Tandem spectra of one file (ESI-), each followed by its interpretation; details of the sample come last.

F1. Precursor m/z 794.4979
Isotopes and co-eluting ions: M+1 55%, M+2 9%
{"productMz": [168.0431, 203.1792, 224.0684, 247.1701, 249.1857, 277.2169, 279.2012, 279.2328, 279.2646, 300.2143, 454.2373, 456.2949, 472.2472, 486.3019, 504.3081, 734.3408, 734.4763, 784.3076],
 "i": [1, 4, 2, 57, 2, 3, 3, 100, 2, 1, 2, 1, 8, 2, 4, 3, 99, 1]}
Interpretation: PC 16:4_18:2, C42H72NO8P, [M+HCOO]-; phosphatidylcholine by its class-specific fragments. Observed at 8.6 min. CE 21.5.
Peak assignments: 734.4763 = C41H69NO8P- loss of C2H4O2; 472.2472 = C23H39NO7P-; 279.2328 = C18H31O2-; 247.1701 = C16H23O2-

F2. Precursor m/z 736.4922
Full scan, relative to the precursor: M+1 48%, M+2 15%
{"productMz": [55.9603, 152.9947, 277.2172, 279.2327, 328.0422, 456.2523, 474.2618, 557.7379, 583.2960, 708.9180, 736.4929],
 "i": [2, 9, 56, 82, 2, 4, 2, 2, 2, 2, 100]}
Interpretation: C41H71NO8P-; most likely C41H72NO8P as [M-H]-. No structure assigned. (p = 0.99). Observed at 8.8 min. CE 21.5.
Peak assignments: 736.4929 = precursor; 456.2523 = C23H39NO6P-; 279.2327 = C18H31O2-; 277.2172 = C18H29O2-; 152.9947 = C3H6O5P-

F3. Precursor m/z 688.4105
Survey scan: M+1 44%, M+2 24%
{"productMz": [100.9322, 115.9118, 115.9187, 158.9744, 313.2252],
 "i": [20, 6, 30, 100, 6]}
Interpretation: Unassigned. Observed at 9.0 min. CE 21.5.

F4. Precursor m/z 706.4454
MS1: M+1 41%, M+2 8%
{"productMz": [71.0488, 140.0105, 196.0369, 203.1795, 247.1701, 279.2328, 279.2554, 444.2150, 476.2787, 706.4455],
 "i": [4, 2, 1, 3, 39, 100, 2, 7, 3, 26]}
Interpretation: Lipid: PE 16:4_18:2 (C39H66NO8P, [M-H]-). Observed at 9.0 min. CE 21.5.
Peak assignments: 706.4455 = precursor; 444.2150 = C21H35NO7P-; 279.2328 = C18H31O2-; 247.1701 = C16H23O2-

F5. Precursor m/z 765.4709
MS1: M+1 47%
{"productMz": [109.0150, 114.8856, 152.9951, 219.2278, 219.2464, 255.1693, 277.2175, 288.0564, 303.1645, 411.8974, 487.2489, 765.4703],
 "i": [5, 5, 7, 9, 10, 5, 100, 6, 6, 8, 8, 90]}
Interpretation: Fragments are those of a phosphatidylglycerol (or its isomer BMP). Mass fits PG 18:3_18:3, C42H71O10P, as [M-H]-. Observed at 9.0 min. CE 21.5.
Peak assignments: 765.4703 = precursor; 277.2175 = C18H29O2-; 152.9951 = C3H6O5P-; 109.0150 = C2H5O5-

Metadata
Organism or sample type: Solanum lycopersicum
Instrument: Thermo Q Exactive Plus Orbitrap
Treatment: hypoxia (48 h waterlogging)
Strain: Moneymaker
Material: roots
Method: C30 reversed phase, negative mode
Extract: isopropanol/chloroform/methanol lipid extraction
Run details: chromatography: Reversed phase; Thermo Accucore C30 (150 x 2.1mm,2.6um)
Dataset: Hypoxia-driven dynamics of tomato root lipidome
